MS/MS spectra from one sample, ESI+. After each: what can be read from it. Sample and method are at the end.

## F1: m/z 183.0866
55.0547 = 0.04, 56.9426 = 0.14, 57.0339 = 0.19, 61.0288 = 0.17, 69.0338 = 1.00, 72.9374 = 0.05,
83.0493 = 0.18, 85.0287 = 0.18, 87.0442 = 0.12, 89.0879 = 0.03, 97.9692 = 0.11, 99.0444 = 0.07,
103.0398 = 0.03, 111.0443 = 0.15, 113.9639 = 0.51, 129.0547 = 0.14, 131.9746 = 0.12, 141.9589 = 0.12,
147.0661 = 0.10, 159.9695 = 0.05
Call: Level 3: C6H14O6 | [M+H]+ | Mannitol or isomer | OC(C(O)CO)C(O)C(O)CO. Class: Organooxygen compounds. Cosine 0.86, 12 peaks. Retention 83 s.
Peaks:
147.0661: C6H11O4+ (loss of 2 H2O)
129.0547: C6H9O3+ (loss of 3 H2O)
111.0443: C6H7O2+ (loss of H8O4)
103.0398: C4H7O3+ (loss of C2H8O3)
99.0444: C5H7O2+ (loss of CH8O4)
87.0442: C4H7O2+ (loss of C2H8O4)
85.0287: C4H5O2+ (loss of C2H10O4)
83.0493: C5H7O+
69.0338: C4H5O+
61.0288: C2H5O2+
57.0339: C3H5O+

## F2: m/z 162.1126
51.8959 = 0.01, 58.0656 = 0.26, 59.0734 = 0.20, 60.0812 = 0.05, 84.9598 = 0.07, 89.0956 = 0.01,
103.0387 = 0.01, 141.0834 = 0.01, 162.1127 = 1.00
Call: The ion is C7H16NO3+. Retention 86 s.
Peaks:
162.1127: precursor
103.0387: C4H7O3+ (loss of C3H9N)
60.0812: C3H10N+
58.0656: C3H8N+

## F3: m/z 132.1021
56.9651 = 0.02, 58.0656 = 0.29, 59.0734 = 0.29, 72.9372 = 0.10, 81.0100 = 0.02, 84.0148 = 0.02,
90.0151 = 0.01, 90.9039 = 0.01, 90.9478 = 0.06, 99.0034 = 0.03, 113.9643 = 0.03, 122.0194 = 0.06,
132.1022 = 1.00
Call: The ion is C6H14NO2+. Retention 87 s.
Peaks:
132.1022: precursor
58.0656: C3H8N+ (loss of C3H6O2)
Structure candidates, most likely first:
Alanine betaine, CC(C(=O)[O-])[N+](C)(C)C as [M+H]+: 0.37
Beta-alanine betaine, C[N+](C)(C)CCC(=O)[O-] as [M+H]+: 0.05
(3-hydroxy-2-oxopropyl)-trimethylazanium, C[N+](C)(C)CC(=O)CO as [M]+: 0.05
(1-hydroxy-2-oxopropyl)-trimethylazanium, CC(=O)C(O)[N+](C)(C)C as [M]+: 0.04
something else: 0.49

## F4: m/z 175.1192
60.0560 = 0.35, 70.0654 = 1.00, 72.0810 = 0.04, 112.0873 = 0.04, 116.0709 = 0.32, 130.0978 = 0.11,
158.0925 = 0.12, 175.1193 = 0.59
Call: Neutral formula C6H14N4O2 ([M+H]+); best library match Arginine, SMILES N=C(N)NCCCC(N)C(=O)O. Compound class: Organic acids and derivatives / Carboxylic acids and derivatives. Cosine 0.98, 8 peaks. Retention 70 s.
Peaks:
175.1193: precursor
158.0925: C6H12N3O2+ (loss of NH3)
130.0978: C5H12N3O+ (loss of CH3NO)
116.0709: C5H10NO2+ (piece *CCCC(N)C(=O)O)
112.0873: C5H10N3+ (loss of CH5NO2)
72.0810: C4H10N+
70.0654: C4H8N+

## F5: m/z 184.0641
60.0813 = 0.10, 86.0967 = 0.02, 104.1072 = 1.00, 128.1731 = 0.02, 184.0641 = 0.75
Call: The ion is C5H14NO4S+. Class: Organic sulfuric acids and derivatives. Retention 83 s.
Peaks:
184.0641: precursor
104.1072: C5H14NO+ (loss of SO3)
60.0813: C3H10N+

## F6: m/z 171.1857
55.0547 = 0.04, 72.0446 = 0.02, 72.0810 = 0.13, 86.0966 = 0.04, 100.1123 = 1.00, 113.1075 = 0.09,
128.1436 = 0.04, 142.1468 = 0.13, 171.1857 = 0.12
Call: The ion is C10H23N2+. Retention 33 s.
Peaks:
171.1857: precursor
113.1075: C6H13N2+ (loss of C4H10)
100.1123: C6H14N+ (loss of C4H9N)
86.0966: C5H12N+ (loss of C5H11N)
72.0810: C4H10N+ (loss of C6H13N)
55.0547: C4H7+

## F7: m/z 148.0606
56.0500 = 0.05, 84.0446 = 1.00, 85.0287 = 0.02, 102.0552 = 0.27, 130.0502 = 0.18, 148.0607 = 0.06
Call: [M+H]+ of glutamic acid (C5H9NO4); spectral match. NC(CCC(=O)O)C(=O)O. Compound class: Carboxylic acids and derivatives. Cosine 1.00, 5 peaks. Retention 80 s.
Peaks:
148.0607: precursor
130.0502: C5H8NO3+ (loss of H2O)
102.0552: C4H8NO2+ (loss of CH2O2)
85.0287: C4H5O2+ (loss of CH5NO2)
84.0446: C4H6NO+ (loss of CH2O2 + H2O)
56.0500: C3H6N+ (loss of C2H4O4)

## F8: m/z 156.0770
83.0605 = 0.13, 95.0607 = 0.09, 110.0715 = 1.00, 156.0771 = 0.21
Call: histidine, NC(Cc1c[nH]cn1)C(=O)O; C6H9N3O2, [M+H]+. No standard was run. Class: Carboxylic acids and derivatives. Retention 70 s.
Peaks:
156.0771: precursor
110.0715: C5H8N3+ histidine immonium
95.0607: C5H7N2+ (loss of CH3NO2)
83.0605: C4H7N2+ (piece *Cc1c[nH]cn1)
Structure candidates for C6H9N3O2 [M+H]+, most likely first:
histidine, NC(Cc1c[nH]cn1)C(=O)O: 0.95
something else: 0.05

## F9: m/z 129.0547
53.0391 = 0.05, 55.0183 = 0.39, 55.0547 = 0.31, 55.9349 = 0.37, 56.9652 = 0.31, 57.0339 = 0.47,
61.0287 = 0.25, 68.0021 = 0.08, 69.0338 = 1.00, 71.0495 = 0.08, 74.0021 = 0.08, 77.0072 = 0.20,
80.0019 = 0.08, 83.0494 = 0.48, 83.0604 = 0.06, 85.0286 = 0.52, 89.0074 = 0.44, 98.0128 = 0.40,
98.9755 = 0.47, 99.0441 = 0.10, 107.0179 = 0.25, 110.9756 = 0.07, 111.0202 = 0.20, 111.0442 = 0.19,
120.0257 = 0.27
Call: The ion is C6H9O3+. May be an in-source fragment. Retention 83 s.
Peaks:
111.0442: C6H7O2+ (loss of H2O)
99.0441: C5H7O2+ (loss of CH2O)
85.0286: C4H5O2+ (loss of C2H4O)
83.0494: C5H7O+ (loss of CH2O2)
71.0495: C4H7O+ (loss of C2H2O2)
69.0338: C4H5O+ (loss of C2H4O2)
61.0287: C2H5O2+ (loss of C4H4O)
57.0339: C3H5O+ (loss of C3H4O2)
55.0547: C4H7+ (loss of C2H2O3)
55.0183: C3H3O+ (loss of C3H6O2)
53.0391: C4H5+ (loss of C2H4O3)

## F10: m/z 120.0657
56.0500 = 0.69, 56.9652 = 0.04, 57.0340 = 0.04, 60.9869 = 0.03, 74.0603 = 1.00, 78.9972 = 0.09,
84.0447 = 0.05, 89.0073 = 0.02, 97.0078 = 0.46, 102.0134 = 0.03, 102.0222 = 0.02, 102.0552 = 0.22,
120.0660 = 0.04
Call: C4H10NO3+; most likely C4H9NO3 as [M+H]+. No structure assigned. Class: Carboxylic acids and derivatives. Retention 80 s.
Peaks:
120.0660: precursor
102.0552: C4H8NO2+ (loss of H2O)
84.0447: C4H6NO+ (loss of 2 H2O)
74.0603: C3H8NO+ (loss of CH2O2)
57.0340: C3H5O+ (loss of CH5NO2)
56.0500: C3H6N+ (loss of CH2O2 + H2O)
Structure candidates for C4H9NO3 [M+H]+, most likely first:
threonine, CC(O)C(N)C(=O)O: 0.16
something else: 0.84

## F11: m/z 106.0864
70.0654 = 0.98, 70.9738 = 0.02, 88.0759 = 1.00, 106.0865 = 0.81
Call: C4H12NO2+; most likely C4H11NO2 as [M+H]+. No structure assigned. Retention 74 s.
Peaks:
106.0865: precursor
88.0759: C4H10NO+ (loss of H2O)
70.0654: C4H8N+ (loss of 2 H2O)
Structure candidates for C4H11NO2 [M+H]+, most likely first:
Diethanolamine, OCCNCCO: 0.41
something else: 0.59

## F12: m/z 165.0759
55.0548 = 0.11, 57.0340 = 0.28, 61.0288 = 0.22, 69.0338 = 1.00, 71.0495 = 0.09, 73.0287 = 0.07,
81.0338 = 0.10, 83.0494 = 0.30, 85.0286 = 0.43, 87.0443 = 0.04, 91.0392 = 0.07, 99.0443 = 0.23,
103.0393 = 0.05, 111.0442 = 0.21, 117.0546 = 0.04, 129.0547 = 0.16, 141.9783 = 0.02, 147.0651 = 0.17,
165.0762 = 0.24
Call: The ion is C6H13O5+. Class: Organooxygen compounds. Retention 83 s.
Peaks:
165.0762: precursor
147.0651: C6H11O4+ (loss of H2O)
129.0547: C6H9O3+ (loss of 2 H2O)
117.0546: C5H9O3+ (loss of CH4O2)
111.0442: C6H7O2+ (loss of 3 H2O)
103.0393: C4H7O3+ (loss of C2H6O2)
99.0443: C5H7O2+ (loss of CH6O3)
91.0392: C3H7O3+ (loss of C3H6O2)
87.0443: C4H7O2+ (loss of C2H6O3)
85.0286: C4H5O2+ (loss of C2H8O3)
83.0494: C5H7O+ (loss of CH6O4)
81.0338: C5H5O+ (loss of CH8O4)
73.0287: C3H5O2+ (loss of C3H8O3)
71.0495: C4H7O+ (loss of C2H6O4)
69.0338: C4H5O+ (loss of C2H8O4)
61.0288: C2H5O2+
57.0340: C3H5O+
55.0548: C4H7+

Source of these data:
Species: Camellia sinensis
Acquired on: Thermo Q-Exactive Focus
Material: dark tea leaves
Title: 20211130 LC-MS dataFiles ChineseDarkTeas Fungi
Tags: Chinese dark teas, fungi
